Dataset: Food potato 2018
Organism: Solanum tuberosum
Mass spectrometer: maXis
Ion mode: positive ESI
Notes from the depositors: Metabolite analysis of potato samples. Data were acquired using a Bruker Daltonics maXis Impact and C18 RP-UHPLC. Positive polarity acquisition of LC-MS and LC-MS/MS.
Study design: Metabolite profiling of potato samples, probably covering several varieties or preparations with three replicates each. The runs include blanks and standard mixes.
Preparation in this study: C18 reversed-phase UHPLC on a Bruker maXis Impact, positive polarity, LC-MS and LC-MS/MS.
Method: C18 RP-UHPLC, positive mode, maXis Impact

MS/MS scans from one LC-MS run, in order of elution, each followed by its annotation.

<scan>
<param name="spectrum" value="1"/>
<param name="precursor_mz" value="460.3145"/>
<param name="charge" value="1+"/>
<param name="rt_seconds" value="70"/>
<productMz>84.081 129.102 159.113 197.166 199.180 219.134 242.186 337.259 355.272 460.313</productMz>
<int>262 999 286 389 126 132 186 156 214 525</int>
<ann>"C5H10N+" "" "C7H15N2O2+" "C11H21N2O+" "C11H23N2O+" "C9H19N2O4+" "C12H24N3O2+" "" "C18H35N4O3+" "C21H42N5O6+ (precursor)"</ann>
</scan>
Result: Likely formula C21H41N5O6 ([M+H]+, ion C21H42N5O6+). Likely class: Polypeptides. Confidence 0.97.

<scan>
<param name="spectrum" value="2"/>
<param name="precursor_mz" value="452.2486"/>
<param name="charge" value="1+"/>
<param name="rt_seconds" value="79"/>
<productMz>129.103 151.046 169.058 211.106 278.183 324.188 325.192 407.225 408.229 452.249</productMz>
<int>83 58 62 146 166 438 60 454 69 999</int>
<ann>"" "" "" "" "" "" "" "C18H32N4NaO5+ (CH3NO lost)" "" "C19H35N5NaO6+ (precursor)"</ann>
</scan>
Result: Likely formula C19H35N5O6 ([M+Na]+, ion C19H35N5NaO6+). Confidence 0.92.

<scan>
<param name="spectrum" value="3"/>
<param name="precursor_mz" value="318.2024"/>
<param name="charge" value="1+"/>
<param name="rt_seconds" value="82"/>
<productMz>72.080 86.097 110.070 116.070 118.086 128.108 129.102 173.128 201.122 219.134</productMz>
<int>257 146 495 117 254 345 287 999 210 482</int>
<ann>"C4H10N+" "C5H12N+" "C5H8N3+" "C5H10NO2+" "C5H12NO2+" "C7H14NO+" "" "C8H17N2O2+" "C9H17N2O3+" "C9H19N2O4+ (C5H9NO lost)"</ann>
</scan>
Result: Likely formula C14H27N3O5 ([M+H]+, ion C14H28N3O5+). Confidence 0.96.
Candidates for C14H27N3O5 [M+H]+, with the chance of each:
  0.49 Val-Thr-Val, CC(C)C(N)C(=O)NC(C(=O)NC(C(=O)O)C(C)C)C(C)O
  0.51 not listed

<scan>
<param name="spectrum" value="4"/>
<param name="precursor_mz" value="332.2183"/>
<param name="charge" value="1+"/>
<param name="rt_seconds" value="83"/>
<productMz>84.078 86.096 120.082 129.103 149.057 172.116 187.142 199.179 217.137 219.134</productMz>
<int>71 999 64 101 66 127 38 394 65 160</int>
<ann>"" "C5H12N+" "" "" "C4H9N2O4+" "" "" "C11H23N2O+" "" "C9H19N2O4+"</ann>
</scan>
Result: Likely formula C15H29N3O5 ([M+H]+, ion C15H30N3O5+). Confidence 0.98.

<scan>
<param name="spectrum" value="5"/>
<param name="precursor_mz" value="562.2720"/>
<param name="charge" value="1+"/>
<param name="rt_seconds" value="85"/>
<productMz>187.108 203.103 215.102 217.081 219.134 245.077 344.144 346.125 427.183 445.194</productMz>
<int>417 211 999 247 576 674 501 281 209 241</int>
<ann>"C8H15N2O3+" "C8H15N2O4+" "C9H15N2O4+" "C8H13N2O5+" "C9H19N2O4+" "C9H13N2O6+" "" "C13H20N3O8+" "C18H27N4O8+" "C18H29N4O9+"</ann>
</scan>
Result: Likely formula C23H39N5O11 ([M+H]+, ion C23H40N5O11+). Likely class: Polypeptides. Confidence 0.94.
